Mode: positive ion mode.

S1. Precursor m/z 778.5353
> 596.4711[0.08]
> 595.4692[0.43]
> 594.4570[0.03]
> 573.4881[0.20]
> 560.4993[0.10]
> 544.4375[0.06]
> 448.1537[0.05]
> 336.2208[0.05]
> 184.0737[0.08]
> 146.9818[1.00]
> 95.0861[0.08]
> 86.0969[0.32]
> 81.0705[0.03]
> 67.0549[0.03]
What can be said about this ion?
Peaks explained: 146.9818 C2H5NaO4P+, 86.0969 C5H12N+. C42H78NNaO8P+; most likely C42H78NO8P as [M+Na]+. No structure assigned. Likely class: Glycerophospholipids. Estimated probability 0.92. Retention 3626 s.

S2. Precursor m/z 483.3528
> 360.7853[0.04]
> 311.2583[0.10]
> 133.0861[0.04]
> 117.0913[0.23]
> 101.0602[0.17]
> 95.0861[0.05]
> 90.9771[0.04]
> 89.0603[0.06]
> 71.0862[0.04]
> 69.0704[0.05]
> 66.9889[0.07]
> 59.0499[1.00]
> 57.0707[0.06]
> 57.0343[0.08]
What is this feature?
[M+H]+ of C24H50O9. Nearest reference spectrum PPG (8), CC(O)COC(C)COC(C)COC(C)COC(C)COC(C)COC(C)COC(C)CO; the fit is partial, so an isomer is as likely. Belongs to Organooxygen compounds. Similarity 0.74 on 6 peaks. Retention 3626 s.

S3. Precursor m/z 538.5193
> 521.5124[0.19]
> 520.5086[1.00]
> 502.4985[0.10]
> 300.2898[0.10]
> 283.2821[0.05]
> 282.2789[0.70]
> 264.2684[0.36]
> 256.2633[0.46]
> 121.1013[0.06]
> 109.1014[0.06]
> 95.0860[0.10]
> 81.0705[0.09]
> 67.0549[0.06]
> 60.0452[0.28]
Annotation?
Peaks explained: 520.5086 C34H66NO2+, 282.2789 C18H36NO+, 264.2684 C18H34N+, 256.2633 C16H34NO+, 95.0860 C7H11+, 60.0452 C2H6NO+. Level 3: Cer 18:1;O2/16:0 | C34H67NO3 | [M+H]+. Double-bond positions are not determined. Retention 3627 s.

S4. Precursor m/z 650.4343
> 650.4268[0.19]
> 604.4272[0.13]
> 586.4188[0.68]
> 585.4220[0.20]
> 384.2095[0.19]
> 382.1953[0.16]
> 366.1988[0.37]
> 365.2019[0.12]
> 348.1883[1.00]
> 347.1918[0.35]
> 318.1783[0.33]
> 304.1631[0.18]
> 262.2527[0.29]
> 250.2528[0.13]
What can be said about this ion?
Unassigned. Retention 3629 s.

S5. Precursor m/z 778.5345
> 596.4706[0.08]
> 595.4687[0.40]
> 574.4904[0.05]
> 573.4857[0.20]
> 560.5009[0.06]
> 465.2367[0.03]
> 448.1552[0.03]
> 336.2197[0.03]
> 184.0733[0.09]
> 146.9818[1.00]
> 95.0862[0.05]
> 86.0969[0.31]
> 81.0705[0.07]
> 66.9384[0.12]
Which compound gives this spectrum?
Assigned ions: 595.4687 C37H64NaO4+, 146.9818 C2H5NaO4P+, 86.0969 C5H12N+. C42H78NNaO8P+; most likely C42H78NO8P as [M+Na]+. No structure assigned. Likely class: Glycerophospholipids. Estimated probability 0.93. Retention 3631 s.

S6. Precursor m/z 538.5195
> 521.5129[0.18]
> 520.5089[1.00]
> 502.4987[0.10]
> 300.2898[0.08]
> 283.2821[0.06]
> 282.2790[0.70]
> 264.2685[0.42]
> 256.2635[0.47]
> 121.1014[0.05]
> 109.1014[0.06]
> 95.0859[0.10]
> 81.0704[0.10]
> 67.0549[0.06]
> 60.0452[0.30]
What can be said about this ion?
ceramide; Cer 18:1;O2/16:0; C34H67NO3; [M+H]+. Retention 3633 s.

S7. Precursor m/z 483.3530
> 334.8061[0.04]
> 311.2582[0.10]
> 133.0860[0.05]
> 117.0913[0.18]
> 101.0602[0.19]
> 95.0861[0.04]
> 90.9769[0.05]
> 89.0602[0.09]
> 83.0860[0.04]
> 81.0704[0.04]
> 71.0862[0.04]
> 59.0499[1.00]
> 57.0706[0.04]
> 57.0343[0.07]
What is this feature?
Main product ions: 117.0913 C6H13O2+, 59.0499 C3H7O+, 57.0343 C3H5O+. Formula C24H50O9, ion [M+H]+. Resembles PPG (8) (CC(O)COC(C)COC(C)COC(C)COC(C)COC(C)COC(C)COC(C)CO) but not peak for peak; possibly an isomer. (Organic oxygen compounds > Organooxygen compounds). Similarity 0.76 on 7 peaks. Retention 3633 s.

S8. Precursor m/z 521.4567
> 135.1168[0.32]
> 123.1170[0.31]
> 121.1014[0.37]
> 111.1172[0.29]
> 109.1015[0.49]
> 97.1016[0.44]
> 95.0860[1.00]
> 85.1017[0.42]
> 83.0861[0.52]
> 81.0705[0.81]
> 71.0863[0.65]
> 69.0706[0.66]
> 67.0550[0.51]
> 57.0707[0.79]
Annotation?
Main product ions: 95.0860 C7H11+, 81.0705 C6H9+. Composition C33H61O4+; not identified further. Likely class: Glycerolipids. Estimated probability 0.99. Retention 3635 s.

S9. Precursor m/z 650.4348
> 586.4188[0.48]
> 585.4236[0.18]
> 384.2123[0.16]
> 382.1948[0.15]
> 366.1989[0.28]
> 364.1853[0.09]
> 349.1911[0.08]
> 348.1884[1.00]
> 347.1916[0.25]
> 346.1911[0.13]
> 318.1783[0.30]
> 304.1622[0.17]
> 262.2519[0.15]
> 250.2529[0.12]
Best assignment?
Unknown. Retention 3635 s.

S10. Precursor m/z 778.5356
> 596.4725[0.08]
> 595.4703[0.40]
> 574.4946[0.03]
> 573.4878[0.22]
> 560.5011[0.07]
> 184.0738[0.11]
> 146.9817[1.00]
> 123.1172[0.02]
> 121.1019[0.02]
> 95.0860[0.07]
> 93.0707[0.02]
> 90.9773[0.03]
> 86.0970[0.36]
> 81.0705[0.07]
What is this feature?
C42H78NNaO8P+; most likely C42H78NO8P as [M+Na]+. No structure assigned. Likely class: Glycerophospholipids. Estimated probability 0.94. Retention 3638 s.

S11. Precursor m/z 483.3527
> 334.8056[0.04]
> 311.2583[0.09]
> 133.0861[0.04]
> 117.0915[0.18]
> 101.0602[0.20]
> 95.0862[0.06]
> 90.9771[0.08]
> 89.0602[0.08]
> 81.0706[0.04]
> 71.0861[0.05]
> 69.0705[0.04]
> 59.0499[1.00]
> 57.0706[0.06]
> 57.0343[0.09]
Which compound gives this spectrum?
Level 3: C24H50O9 | [M+H]+ | PPG (8) or isomer | CC(O)COC(C)COC(C)COC(C)COC(C)COC(C)COC(C)COC(C)CO. Class: Organic oxygen compounds > Organooxygen compounds. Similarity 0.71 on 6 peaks. Retention 3640 s.

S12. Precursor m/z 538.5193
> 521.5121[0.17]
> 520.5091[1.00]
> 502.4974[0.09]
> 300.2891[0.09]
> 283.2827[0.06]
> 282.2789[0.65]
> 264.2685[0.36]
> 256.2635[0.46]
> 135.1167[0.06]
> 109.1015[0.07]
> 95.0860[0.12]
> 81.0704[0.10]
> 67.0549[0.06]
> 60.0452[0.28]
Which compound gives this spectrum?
Level 3: Cer 18:1;O2/16:0 | C34H67NO3 | [M+H]+. Retention 3644 s.

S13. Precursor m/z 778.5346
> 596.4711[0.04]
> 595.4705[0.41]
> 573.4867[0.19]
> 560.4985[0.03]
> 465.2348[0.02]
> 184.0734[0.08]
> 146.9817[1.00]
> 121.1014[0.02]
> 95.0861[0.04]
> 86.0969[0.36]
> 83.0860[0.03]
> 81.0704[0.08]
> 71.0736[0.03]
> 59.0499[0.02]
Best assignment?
C42H78NNaO8P+; most likely C42H78NO8P as [M+Na]+. No structure assigned. Likely class: Glycerophospholipids. Estimated probability 0.93. Retention 3645 s.

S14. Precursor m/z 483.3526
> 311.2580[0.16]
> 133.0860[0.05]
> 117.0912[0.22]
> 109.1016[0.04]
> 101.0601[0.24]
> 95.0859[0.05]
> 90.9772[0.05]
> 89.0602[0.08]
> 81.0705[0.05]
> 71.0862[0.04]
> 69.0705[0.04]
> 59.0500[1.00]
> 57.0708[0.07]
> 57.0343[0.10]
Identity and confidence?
Main product ions: 117.0912 C6H13O2+, 59.0500 C3H7O+, 57.0343 C3H5O+. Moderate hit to PPG (8), CC(O)COC(C)COC(C)COC(C)COC(C)COC(C)COC(C)COC(C)CO; C24H50O9 as [M+H]+. The formula is firmer than the structure. (Organic oxygen compounds / Organooxygen compounds). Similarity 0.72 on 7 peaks. Retention 3647 s.

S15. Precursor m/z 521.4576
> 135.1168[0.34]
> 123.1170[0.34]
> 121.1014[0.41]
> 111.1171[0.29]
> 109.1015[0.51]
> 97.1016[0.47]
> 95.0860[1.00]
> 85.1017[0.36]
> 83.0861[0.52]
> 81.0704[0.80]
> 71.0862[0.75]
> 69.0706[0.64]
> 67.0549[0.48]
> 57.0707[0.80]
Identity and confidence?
C33H61O4+; most likely C33H62O5 as [M+H-H2O]+. No structure assigned. Likely class: Glycerolipids. Estimated probability 0.93. Retention 3647 s.

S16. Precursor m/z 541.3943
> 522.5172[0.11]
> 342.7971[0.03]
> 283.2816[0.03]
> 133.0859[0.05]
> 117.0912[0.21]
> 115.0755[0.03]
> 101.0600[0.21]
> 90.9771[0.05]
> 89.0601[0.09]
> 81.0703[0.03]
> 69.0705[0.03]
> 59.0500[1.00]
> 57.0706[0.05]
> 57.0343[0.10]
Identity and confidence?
Fragment formulas: 117.0912 C6H13O2+, 59.0500 C3H7O+. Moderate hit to PPG (9), C(OC(C)COC(C)COC(C)COC(C)COC(C)COC(C)CO)C(C)OCC(C)OCC(C)O; C27H56O10 as [M+H]+. The formula is firmer than the structure. Compound class: Organooxygen compounds. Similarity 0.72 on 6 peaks. Retention 3647 s.

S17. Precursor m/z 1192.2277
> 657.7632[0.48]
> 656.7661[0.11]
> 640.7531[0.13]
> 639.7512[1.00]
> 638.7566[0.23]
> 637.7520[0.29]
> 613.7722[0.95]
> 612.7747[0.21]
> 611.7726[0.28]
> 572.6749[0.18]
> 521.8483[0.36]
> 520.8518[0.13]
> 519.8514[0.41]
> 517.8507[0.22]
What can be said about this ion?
Unassigned. Retention 3647 s.

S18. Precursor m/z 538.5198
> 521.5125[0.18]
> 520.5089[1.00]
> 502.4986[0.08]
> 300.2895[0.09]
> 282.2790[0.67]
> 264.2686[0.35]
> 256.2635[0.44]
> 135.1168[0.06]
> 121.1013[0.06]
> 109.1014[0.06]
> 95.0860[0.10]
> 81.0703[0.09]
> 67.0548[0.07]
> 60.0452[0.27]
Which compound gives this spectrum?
Peaks explained: 520.5089 C34H66NO2+, 282.2790 C18H36NO+, 264.2686 C18H34N+, 256.2635 C16H34NO+. Lipid: Cer 18:1;O2/16:0 (C34H67NO3, [M+H]+). Retention 3649 s.

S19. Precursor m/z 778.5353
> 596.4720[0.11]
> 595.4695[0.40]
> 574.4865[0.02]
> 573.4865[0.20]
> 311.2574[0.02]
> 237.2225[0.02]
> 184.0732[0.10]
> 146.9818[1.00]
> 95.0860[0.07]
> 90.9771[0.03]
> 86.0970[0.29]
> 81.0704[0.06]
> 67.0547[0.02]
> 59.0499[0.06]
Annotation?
C42H78NNaO8P+; most likely C42H78NO8P as [M+Na]+. No structure assigned. Likely class: Glycerophospholipids. Estimated probability 0.94. Retention 3651 s.

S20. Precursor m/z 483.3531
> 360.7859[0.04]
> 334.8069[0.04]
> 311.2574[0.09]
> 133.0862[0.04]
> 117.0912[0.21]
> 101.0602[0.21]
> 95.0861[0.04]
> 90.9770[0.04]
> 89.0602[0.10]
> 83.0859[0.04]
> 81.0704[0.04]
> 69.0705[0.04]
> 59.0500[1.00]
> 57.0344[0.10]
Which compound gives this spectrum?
Main product ions: 117.0912 C6H13O2+, 59.0500 C3H7O+, 57.0344 C3H5O+. C24H50O9, [M+H]+: PPG (8) or an isomer (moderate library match). CC(O)COC(C)COC(C)COC(C)COC(C)COC(C)COC(C)COC(C)CO. Compound class: Organooxygen compounds. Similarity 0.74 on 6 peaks. Retention 3652 s.

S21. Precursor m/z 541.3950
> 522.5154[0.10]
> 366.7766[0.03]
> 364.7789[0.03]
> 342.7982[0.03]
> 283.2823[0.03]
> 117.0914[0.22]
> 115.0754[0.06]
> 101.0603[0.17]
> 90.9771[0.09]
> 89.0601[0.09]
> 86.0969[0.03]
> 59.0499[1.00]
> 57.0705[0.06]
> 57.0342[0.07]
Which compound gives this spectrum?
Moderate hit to PPG (9), CC(O)COC(C)COC(C)COC(C)COC(C)COC(C)COC(C)COC(C)COC(C)CO; C27H56O10 as [M+H]+. The formula is firmer than the structure. Compound class: Organooxygen compounds. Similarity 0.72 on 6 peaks. Retention 3653 s.

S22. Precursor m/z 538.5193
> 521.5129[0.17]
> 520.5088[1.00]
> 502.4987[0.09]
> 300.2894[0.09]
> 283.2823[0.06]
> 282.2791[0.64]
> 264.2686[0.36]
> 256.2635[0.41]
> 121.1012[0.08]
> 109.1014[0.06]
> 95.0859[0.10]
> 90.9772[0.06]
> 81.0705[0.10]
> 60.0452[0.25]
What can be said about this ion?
ceramide; Cer 18:1;O2/16:0; C34H67NO3; [M+H]+. Retention 3655 s.

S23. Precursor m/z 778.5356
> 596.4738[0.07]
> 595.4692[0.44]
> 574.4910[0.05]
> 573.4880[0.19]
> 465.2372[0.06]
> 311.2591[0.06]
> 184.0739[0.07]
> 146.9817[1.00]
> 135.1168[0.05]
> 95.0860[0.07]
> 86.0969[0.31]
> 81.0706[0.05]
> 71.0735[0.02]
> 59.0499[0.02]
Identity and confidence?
Peaks explained: 465.2372 C23H39NaO6P+, 311.2591 C19H35O3+, 146.9817 C2H5NaO4P+, 95.0860 C7H11+, 86.0969 C5H12N+, 81.0706 C6H9+. C42H78NNaO8P+; most likely C42H78NO8P as [M+Na]+. No structure assigned. Likely class: Glycerophospholipids. Estimated probability 0.94. Retention 3657 s.

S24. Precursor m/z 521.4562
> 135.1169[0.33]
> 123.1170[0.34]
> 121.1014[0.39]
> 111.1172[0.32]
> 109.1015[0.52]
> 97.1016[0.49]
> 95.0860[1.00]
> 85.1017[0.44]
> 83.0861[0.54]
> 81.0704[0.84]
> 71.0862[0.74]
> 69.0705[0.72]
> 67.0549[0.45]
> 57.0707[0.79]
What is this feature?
Composition C33H61O4+; not identified further. Likely class: Glycerolipids. Estimated probability 0.99. Retention 3657 s.

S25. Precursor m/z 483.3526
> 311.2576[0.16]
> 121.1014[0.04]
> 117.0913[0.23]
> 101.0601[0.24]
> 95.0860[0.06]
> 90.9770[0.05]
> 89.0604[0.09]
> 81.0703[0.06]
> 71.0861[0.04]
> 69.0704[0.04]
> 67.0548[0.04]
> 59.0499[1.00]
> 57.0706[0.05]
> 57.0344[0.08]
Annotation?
Tentative: PPG (8) (C24H50O9, [M+H]+), CC(O)COC(C)COC(C)COC(C)COC(C)COC(C)COC(C)COC(C)CO, or a close isomer. Belongs to Organic oxygen compounds > Organooxygen compounds. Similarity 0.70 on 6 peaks. Retention 3658 s.

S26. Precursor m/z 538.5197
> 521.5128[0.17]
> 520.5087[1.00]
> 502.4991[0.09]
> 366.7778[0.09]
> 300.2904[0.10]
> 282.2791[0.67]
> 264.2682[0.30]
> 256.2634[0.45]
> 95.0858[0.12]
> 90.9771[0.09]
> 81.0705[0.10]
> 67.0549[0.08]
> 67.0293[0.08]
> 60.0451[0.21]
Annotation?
[M+H]+ of Cer 18:1;O2/16:0, C34H67NO3 (rule-based lipid annotation). Double-bond positions are not determined. Retention 3660 s.

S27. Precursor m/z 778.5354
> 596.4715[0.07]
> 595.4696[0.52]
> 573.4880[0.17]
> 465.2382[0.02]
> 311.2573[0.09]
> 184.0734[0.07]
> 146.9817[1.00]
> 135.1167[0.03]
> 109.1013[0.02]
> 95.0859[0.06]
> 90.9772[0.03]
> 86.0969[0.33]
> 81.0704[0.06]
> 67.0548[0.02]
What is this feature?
Fragment formulas: 311.2573 C17H36NaO3+, 146.9817 C2H5NaO4P+, 86.0969 C5H12N+. C42H78NNaO8P+; most likely C42H78NO8P as [M+Na]+. No structure assigned. Likely class: Glycerophospholipids. Estimated probability 0.94. Retention 3663 s.

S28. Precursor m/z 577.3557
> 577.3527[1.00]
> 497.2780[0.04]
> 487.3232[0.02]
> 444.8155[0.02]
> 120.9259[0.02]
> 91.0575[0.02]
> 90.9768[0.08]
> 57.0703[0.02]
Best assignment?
Not annotated. Retention 3664 s.

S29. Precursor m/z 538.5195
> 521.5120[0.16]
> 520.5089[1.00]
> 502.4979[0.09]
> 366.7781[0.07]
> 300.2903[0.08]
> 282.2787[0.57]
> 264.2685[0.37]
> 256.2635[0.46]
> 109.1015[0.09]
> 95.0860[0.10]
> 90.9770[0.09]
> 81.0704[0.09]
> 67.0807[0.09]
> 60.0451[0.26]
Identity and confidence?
Main product ions: 520.5089 C34H66NO2+, 282.2787 C18H36NO+, 264.2685 C18H34N+, 256.2635 C16H34NO+, 95.0860 C7H11+, 60.0451 C2H6NO+. ceramide; Cer 18:1;O2/16:0; C34H67NO3; [M+H]+. Retention 3666 s.

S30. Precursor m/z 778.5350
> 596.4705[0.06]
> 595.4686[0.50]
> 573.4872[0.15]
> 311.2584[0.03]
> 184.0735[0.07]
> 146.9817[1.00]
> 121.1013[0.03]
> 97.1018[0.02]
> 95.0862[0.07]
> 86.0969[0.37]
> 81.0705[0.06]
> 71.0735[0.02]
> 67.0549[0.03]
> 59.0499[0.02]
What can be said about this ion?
C42H78NNaO8P+; most likely C42H78NO8P as [M+Na]+. No structure assigned. Likely class: Glycerophospholipids. Estimated probability 0.94. Retention 3669 s.

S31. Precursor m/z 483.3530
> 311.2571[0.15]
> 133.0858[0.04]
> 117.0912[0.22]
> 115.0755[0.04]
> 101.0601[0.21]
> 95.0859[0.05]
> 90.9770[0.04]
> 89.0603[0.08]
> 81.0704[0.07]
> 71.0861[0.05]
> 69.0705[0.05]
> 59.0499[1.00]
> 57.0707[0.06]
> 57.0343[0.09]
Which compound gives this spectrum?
C24H50O9, [M+H]+: PPG (8) or an isomer (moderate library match). CC(O)COC(C)COC(C)COC(C)COC(C)COC(C)COC(C)COC(C)CO. Belongs to Organic oxygen compounds > Organooxygen compounds. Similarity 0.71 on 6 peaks. Retention 3670 s.

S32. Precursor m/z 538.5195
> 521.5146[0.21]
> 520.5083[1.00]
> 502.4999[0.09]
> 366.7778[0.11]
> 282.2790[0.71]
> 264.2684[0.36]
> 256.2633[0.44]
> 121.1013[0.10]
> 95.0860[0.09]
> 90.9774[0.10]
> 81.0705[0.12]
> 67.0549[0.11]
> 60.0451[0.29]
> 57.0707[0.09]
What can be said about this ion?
Head-group and chain ions give ceramide: Cer 18:1;O2/16:0, C34H67NO3, [M+H]+. Retention 3672 s.

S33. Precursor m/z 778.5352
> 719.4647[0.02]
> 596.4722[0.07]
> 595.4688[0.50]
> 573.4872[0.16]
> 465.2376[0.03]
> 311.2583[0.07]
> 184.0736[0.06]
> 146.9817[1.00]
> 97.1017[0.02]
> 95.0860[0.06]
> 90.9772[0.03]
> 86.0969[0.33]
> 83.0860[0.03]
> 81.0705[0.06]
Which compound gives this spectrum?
C42H78NNaO8P+; most likely C42H78NO8P as [M+Na]+. No structure assigned. Likely class: Glycerophospholipids. Estimated probability 0.94. Retention 3674 s.

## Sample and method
Species: Bathymodiolus azoricus
Mass spectrometer: Q Exactive
Preparation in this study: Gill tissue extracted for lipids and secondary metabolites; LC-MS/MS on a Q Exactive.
Material: gill tissue
Study: Bathymodiolus comp
